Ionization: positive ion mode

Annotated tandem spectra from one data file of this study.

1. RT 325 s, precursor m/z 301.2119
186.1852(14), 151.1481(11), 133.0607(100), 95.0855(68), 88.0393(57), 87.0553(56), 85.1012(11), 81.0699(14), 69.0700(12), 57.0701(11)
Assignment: Likely formula C15H28N2O4 ([M+H]+, ion C15H29N2O4+). Likely class: Carboxylic acids and derivatives. (p = 1.00).
Peak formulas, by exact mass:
57.0701 = C4H9+
69.0700 = C5H9+
81.0699 = C6H9+
85.1012 = C6H13+
87.0553 = C3H7N2O+
88.0393 = C3H6NO2+
95.0855 = C7H11+
133.0607 = C4H9N2O3+
151.1481 = C11H19+
186.1852 = C11H24NO+

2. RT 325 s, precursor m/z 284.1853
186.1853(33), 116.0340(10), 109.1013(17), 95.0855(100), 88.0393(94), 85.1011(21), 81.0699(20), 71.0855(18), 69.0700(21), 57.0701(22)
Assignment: Ion formula C15H26NO4+; adduct and structure open. Likely class: Carboxylic acids and derivatives. (p = 1.00).
Peak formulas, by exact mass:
57.0701 = C4H9+
69.0700 = C5H9+
71.0855 = C5H11+
81.0699 = C6H9+
85.1011 = C6H13+
88.0393 = C3H6NO2+
95.0855 = C7H11+
109.1013 = C8H13+
116.0340 = C4H6NO3+
186.1853 = C11H24NO+

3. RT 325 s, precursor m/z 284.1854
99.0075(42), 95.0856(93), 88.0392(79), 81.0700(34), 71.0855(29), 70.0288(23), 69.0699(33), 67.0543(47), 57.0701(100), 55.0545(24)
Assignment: Ion formula C15H26NO4+; adduct and structure open. Likely class: Carboxylic acids and derivatives. (p = 1.00).
Peak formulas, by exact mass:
55.0545 = C4H7+
57.0701 = C4H9+
67.0543 = C5H7+
69.0699 = C5H9+
70.0288 = C3H4NO+
71.0855 = C5H11+
81.0700 = C6H9+
88.0392 = C3H6NO2+
95.0856 = C7H11+
99.0075 = C4H3O3+

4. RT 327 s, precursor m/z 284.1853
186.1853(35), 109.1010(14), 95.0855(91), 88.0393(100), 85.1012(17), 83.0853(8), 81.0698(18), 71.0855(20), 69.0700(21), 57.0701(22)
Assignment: Ion formula C15H26NO4+; adduct and structure open. Likely class: Carboxylic acids and derivatives. (p = 1.00).
Peak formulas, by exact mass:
57.0701 = C4H9+
69.0700 = C5H9+
71.0855 = C5H11+
81.0698 = C6H9+
83.0853 = C6H11+
85.1012 = C6H13+
88.0393 = C3H6NO2+
95.0855 = C7H11+
109.1010 = C8H13+
186.1853 = C11H24NO+

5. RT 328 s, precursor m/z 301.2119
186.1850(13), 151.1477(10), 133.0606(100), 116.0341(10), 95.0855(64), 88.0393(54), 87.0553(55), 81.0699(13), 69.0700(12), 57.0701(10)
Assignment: Likely formula C15H28N2O4 ([M+H]+, ion C15H29N2O4+). Likely class: Carboxylic acids and derivatives. (p = 1.00).
Peak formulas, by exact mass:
57.0701 = C4H9+
69.0700 = C5H9+
81.0699 = C6H9+
87.0553 = C3H7N2O+
88.0393 = C3H6NO2+
95.0855 = C7H11+
116.0341 = C4H6NO3+
133.0606 = C4H9N2O3+
151.1477 = C11H19+
186.1850 = C11H24NO+

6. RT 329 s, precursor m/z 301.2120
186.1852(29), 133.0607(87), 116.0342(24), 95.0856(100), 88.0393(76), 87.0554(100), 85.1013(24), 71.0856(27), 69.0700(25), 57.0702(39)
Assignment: Likely formula C15H28N2O4 ([M+H]+, ion C15H29N2O4+). Likely class: Carboxylic acids and derivatives. (p = 1.00).
Peak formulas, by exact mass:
57.0702 = C4H9+
69.0700 = C5H9+
71.0856 = C5H11+
85.1013 = C6H13+
87.0554 = C3H7N2O+
88.0393 = C3H6NO2+
95.0856 = C7H11+
116.0342 = C4H6NO3+
133.0607 = C4H9N2O3+
186.1852 = C11H24NO+

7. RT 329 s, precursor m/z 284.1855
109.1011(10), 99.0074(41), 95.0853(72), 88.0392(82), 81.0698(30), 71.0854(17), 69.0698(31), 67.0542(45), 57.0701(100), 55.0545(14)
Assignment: Ion formula C15H26NO4+; adduct and structure open. Likely class: Carboxylic acids and derivatives. (p = 1.00).
Peak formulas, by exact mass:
55.0545 = C4H7+
57.0701 = C4H9+
67.0542 = C5H7+
69.0698 = C5H9+
71.0854 = C5H11+
81.0698 = C6H9+
88.0392 = C3H6NO2+
95.0853 = C7H11+
99.0074 = C4H3O3+
109.1011 = C8H13+

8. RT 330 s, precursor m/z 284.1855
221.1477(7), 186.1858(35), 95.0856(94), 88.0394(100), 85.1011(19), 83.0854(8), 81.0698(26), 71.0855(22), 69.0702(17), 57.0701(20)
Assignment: Ion formula C15H26NO4+; adduct and structure open. Likely class: Carboxylic acids and derivatives. (p = 1.00).
Peak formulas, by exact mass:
57.0701 = C4H9+
69.0702 = C5H9+
71.0855 = C5H11+
81.0698 = C6H9+
83.0854 = C6H11+
85.1011 = C6H13+
88.0394 = C3H6NO2+
95.0856 = C7H11+
186.1858 = C11H24NO+

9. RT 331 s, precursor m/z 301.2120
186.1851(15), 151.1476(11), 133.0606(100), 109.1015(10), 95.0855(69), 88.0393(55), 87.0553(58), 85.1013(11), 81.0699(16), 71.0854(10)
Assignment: Likely formula C15H28N2O4 ([M+H]+, ion C15H29N2O4+). Likely class: Carboxylic acids and derivatives. (p = 1.00).
Peak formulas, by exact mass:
71.0854 = C5H11+
81.0699 = C6H9+
85.1013 = C6H13+
87.0553 = C3H7N2O+
88.0393 = C3H6NO2+
95.0855 = C7H11+
109.1015 = C8H13+
133.0606 = C4H9N2O3+
151.1476 = C11H19+
186.1851 = C11H24NO+

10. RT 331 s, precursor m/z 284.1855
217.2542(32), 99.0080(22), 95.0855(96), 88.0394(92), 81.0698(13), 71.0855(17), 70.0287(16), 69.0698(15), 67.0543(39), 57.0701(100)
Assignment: Ion formula C15H26NO4+; adduct and structure open. Likely class: Carboxylic acids and derivatives. (p = 1.00).
Peak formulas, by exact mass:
57.0701 = C4H9+
67.0543 = C5H7+
69.0698 = C5H9+
70.0287 = C3H4NO+
71.0855 = C5H11+
81.0698 = C6H9+
88.0394 = C3H6NO2+
95.0855 = C7H11+
99.0080 = C4H3O3+

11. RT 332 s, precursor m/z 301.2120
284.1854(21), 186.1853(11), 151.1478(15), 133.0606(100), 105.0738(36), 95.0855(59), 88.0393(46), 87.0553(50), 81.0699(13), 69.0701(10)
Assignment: Likely formula C15H28N2O4 ([M+H]+, ion C15H29N2O4+). Likely class: Carboxylic acids and derivatives. (p = 1.00).
Peak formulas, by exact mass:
69.0701 = C5H9+
81.0699 = C6H9+
87.0553 = C3H7N2O+
88.0393 = C3H6NO2+
95.0855 = C7H11+
133.0606 = C4H9N2O3+
151.1478 = C11H19+
186.1853 = C11H24NO+
284.1854 = C15H26NO4+

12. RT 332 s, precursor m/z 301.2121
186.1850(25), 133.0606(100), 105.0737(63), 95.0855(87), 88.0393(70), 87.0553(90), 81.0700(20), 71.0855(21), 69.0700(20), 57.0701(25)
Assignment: Likely formula C15H28N2O4 ([M+H]+, ion C15H29N2O4+). Likely class: Carboxylic acids and derivatives. (p = 0.99).
Peak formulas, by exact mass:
57.0701 = C4H9+
69.0700 = C5H9+
71.0855 = C5H11+
81.0700 = C6H9+
87.0553 = C3H7N2O+
88.0393 = C3H6NO2+
95.0855 = C7H11+
133.0606 = C4H9N2O3+
186.1850 = C11H24NO+

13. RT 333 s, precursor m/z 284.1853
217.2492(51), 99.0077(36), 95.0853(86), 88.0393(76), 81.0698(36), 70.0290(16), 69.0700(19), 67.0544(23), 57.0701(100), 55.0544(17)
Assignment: Ion formula C15H26NO4+; adduct and structure open. Likely class: Carboxylic acids and derivatives. (p = 1.00).
Peak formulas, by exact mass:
55.0544 = C4H7+
57.0701 = C4H9+
67.0544 = C5H7+
69.0700 = C5H9+
70.0290 = C3H4NO+
81.0698 = C6H9+
88.0393 = C3H6NO2+
95.0853 = C7H11+
99.0077 = C4H3O3+

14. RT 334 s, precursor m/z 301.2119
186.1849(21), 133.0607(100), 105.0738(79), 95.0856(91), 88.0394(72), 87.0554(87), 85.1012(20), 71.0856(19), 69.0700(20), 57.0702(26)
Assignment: Likely formula C15H28N2O4 ([M+H]+, ion C15H29N2O4+). Likely class: Carboxylic acids and derivatives. (p = 0.99).
Peak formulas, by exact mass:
57.0702 = C4H9+
69.0700 = C5H9+
71.0856 = C5H11+
85.1012 = C6H13+
87.0554 = C3H7N2O+
88.0394 = C3H6NO2+
95.0856 = C7H11+
133.0607 = C4H9N2O3+
186.1849 = C11H24NO+

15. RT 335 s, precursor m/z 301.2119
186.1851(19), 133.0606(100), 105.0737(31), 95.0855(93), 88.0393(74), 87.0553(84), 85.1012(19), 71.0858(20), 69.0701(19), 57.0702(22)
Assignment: Likely formula C15H28N2O4 ([M+H]+, ion C15H29N2O4+). Likely class: Carboxylic acids and derivatives. (p = 1.00).
Peak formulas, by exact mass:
57.0702 = C4H9+
69.0701 = C5H9+
71.0858 = C5H11+
85.1012 = C6H13+
87.0553 = C3H7N2O+
88.0393 = C3H6NO2+
95.0855 = C7H11+
133.0606 = C4H9N2O3+
186.1851 = C11H24NO+

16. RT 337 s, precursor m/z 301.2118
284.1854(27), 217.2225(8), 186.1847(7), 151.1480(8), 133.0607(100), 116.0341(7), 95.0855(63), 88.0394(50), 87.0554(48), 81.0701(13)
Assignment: Likely formula C15H28N2O4 ([M+H]+, ion C15H29N2O4+). Likely class: Carboxylic acids and derivatives. (p = 0.97).
Peak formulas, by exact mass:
81.0701 = C6H9+
87.0554 = C3H7N2O+
88.0394 = C3H6NO2+
95.0855 = C7H11+
116.0341 = C4H6NO3+
133.0607 = C4H9N2O3+
151.1480 = C11H19+
186.1847 = C11H24NO+
284.1854 = C15H26NO4+

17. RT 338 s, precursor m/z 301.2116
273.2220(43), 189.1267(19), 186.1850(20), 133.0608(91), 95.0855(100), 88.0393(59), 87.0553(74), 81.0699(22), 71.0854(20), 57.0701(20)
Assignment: Likely formula C15H28N2O4 ([M+H]+, ion C15H29N2O4+). Likely class: Carboxylic acids and derivatives. (p = 0.97).
Peak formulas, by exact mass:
57.0701 = C4H9+
71.0854 = C5H11+
81.0699 = C6H9+
87.0553 = C3H7N2O+
88.0393 = C3H6NO2+
95.0855 = C7H11+
133.0608 = C4H9N2O3+
186.1850 = C11H24NO+
189.1267 = C13H17O+

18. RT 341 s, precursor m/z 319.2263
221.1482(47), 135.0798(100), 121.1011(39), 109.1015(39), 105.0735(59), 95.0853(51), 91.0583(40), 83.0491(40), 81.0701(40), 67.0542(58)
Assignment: Ion formula C20H31O3+; adduct and structure open. (p = 0.93).
Peak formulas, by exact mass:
67.0542 = C5H7+
81.0701 = C6H9+
83.0491 = C5H7O+
95.0853 = C7H11+
109.1015 = C8H13+
121.1011 = C9H13+
135.0798 = C9H11O+

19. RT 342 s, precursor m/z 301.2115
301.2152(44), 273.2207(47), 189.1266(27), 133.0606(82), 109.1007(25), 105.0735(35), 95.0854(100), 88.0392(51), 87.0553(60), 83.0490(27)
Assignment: Likely formula C15H28N2O4 ([M+H]+, ion C15H29N2O4+). Likely class: Carboxylic acids and derivatives. (p = 0.96).
Peak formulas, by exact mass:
83.0490 = C5H7O+
87.0553 = C3H7N2O+
88.0392 = C3H6NO2+
95.0854 = C7H11+
109.1007 = C8H13+
133.0606 = C4H9N2O3+
189.1266 = C13H17O+
301.2152 = C15H29N2O4+ precursor

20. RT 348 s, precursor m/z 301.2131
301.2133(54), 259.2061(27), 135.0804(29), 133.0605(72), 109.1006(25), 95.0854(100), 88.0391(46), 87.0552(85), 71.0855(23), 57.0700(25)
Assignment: Likely formula C15H28N2O4 ([M+H]+, ion C15H29N2O4+). Likely class: Carboxylic acids and derivatives. (p = 0.95).
Peak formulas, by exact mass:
57.0700 = C4H9+
71.0855 = C5H11+
87.0552 = C3H7N2O+
88.0391 = C3H6NO2+
95.0854 = C7H11+
109.1006 = C8H13+
133.0605 = C4H9N2O3+
135.0804 = C9H11O+
301.2133 = C15H29N2O4+ precursor

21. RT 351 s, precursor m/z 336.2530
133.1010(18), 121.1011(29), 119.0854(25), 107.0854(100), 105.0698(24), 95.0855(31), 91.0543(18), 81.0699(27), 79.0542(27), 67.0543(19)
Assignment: Likely formula C20H30O3 ([M+NH4]+, ion C20H34NO3+). (p = 0.94).
Peak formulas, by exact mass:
67.0543 = C5H7+
79.0542 = C6H7+
81.0699 = C6H9+
91.0543 = C7H7+
95.0855 = C7H11+
105.0698 = C8H9+
107.0854 = C8H11+
119.0854 = C9H11+
121.1011 = C9H13+
133.1010 = C10H13+

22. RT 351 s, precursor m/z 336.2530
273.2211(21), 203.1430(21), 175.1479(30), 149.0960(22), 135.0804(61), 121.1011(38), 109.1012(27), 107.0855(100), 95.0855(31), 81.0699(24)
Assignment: Likely formula C20H30O3 ([M+NH4]+, ion C20H34NO3+). Likely class: Prenol lipids. (p = 0.97).
Peak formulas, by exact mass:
81.0699 = C6H9+
95.0855 = C7H11+
107.0855 = C8H11+
109.1012 = C8H13+
121.1011 = C9H13+
135.0804 = C9H11O+
149.0960 = C10H13O+
175.1479 = C13H19+
203.1430 = C14H19O+
273.2211 = C19H29O+

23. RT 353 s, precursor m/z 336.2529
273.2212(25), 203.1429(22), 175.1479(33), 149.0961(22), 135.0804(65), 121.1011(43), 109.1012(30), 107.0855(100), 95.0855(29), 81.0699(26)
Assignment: Likely formula C20H30O3 ([M+NH4]+, ion C20H34NO3+). Likely class: Prenol lipids. (p = 0.97).
Peak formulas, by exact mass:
81.0699 = C6H9+
95.0855 = C7H11+
107.0855 = C8H11+
109.1012 = C8H13+
121.1011 = C9H13+
135.0804 = C9H11O+
149.0961 = C10H13O+
175.1479 = C13H19+
203.1429 = C14H19O+
273.2212 = C19H29O+

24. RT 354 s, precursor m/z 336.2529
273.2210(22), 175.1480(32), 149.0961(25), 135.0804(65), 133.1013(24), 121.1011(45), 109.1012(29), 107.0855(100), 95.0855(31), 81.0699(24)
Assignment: Likely formula C20H30O3 ([M+NH4]+, ion C20H34NO3+). Likely class: Prenol lipids. (p = 0.97).
Peak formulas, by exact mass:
81.0699 = C6H9+
95.0855 = C7H11+
107.0855 = C8H11+
109.1012 = C8H13+
121.1011 = C9H13+
133.1013 = C10H13+
135.0804 = C9H11O+
149.0961 = C10H13O+
175.1480 = C13H19+
273.2210 = C19H29O+

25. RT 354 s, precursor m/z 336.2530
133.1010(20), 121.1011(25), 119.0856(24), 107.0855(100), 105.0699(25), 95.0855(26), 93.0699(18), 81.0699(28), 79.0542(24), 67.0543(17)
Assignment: Likely formula C20H30O3 ([M+NH4]+, ion C20H34NO3+). (p = 0.94).
Peak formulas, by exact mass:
67.0543 = C5H7+
79.0542 = C6H7+
81.0699 = C6H9+
93.0699 = C7H9+
95.0855 = C7H11+
105.0699 = C8H9+
107.0855 = C8H11+
119.0856 = C9H11+
121.1011 = C9H13+
133.1010 = C10H13+

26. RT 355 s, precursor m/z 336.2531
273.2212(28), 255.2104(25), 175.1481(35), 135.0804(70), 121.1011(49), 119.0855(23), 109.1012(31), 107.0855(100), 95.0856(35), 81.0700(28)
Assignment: Likely formula C20H30O3 ([M+NH4]+, ion C20H34NO3+). Likely class: Prenol lipids. (p = 0.97).
Peak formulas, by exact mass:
81.0700 = C6H9+
95.0856 = C7H11+
107.0855 = C8H11+
109.1012 = C8H13+
119.0855 = C9H11+
121.1011 = C9H13+
135.0804 = C9H11O+
175.1481 = C13H19+
255.2104 = C19H27+
273.2212 = C19H29O+

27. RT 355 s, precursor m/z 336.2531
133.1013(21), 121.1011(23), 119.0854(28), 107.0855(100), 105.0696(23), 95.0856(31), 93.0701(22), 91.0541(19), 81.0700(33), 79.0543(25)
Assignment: Likely formula C20H30O3 ([M+NH4]+, ion C20H34NO3+). (p = 0.94).
Peak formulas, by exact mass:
79.0543 = C6H7+
81.0700 = C6H9+
91.0541 = C7H7+
93.0701 = C7H9+
95.0856 = C7H11+
105.0696 = C8H9+
107.0855 = C8H11+
119.0854 = C9H11+
121.1011 = C9H13+
133.1013 = C10H13+

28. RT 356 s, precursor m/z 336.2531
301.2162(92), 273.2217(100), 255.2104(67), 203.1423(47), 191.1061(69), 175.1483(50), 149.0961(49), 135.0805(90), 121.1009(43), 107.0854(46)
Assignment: Likely formula C20H30O3 ([M+NH4]+, ion C20H34NO3+). (p = 0.98).
Peak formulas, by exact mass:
107.0854 = C8H11+
121.1009 = C9H13+
135.0805 = C9H11O+
149.0961 = C10H13O+
175.1483 = C13H19+
191.1061 = C12H15O2+
203.1423 = C14H19O+
255.2104 = C19H27+
273.2217 = C19H29O+
301.2162 = C20H29O2+

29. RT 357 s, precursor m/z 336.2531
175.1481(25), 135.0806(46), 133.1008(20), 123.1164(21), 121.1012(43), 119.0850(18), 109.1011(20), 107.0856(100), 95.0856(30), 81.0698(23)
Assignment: Likely formula C20H30O3 ([M+NH4]+, ion C20H34NO3+). Likely class: Prenol lipids. (p = 0.97).
Peak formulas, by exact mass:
81.0698 = C6H9+
95.0856 = C7H11+
107.0856 = C8H11+
109.1011 = C8H13+
119.0850 = C9H11+
121.1012 = C9H13+
123.1164 = C9H15+
133.1008 = C10H13+
135.0806 = C9H11O+
175.1481 = C13H19+

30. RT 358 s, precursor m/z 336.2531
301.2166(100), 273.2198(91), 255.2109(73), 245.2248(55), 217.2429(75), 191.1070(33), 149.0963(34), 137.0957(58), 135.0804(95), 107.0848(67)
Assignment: Likely formula C20H30O3 ([M+NH4]+, ion C20H34NO3+). (p = 0.96).
Peak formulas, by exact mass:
107.0848 = C8H11+
135.0804 = C9H11O+
137.0957 = C9H13O+
149.0963 = C10H13O+
191.1070 = C12H15O2+
255.2109 = C19H27+
301.2166 = C20H29O2+

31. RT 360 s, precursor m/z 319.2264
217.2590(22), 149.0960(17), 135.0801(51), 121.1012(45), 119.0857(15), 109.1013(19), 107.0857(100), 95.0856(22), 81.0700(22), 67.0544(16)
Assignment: Ion formula C20H31O3+; adduct and structure open. (p = 1.00).
Peak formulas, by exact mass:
67.0544 = C5H7+
81.0700 = C6H9+
95.0856 = C7H11+
107.0857 = C8H11+
109.1013 = C8H13+
119.0857 = C9H11+
121.1012 = C9H13+
135.0801 = C9H11O+
149.0960 = C10H13O+
Ranked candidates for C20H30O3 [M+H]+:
Steviol, C=C1CC23CCC4C(C)(C(=O)O)CCCC4(C)C2CCC1(O)C3 (0.25)
other (0.75)

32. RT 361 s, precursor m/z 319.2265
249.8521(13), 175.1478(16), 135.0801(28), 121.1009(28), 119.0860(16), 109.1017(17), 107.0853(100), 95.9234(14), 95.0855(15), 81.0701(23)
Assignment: Ion formula C20H31O3+; adduct and structure open. (p = 1.00).
Peak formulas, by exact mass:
81.0701 = C6H9+
95.0855 = C7H11+
107.0853 = C8H11+
109.1017 = C8H13+
119.0860 = C9H11+
121.1009 = C9H13+
135.0801 = C9H11O+
175.1478 = C13H19+
Ranked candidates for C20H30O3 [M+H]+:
Steviol, C=C1CC23CCC4C(C)(C(=O)O)CCCC4(C)C2CCC1(O)C3 (0.26)
other (0.74)
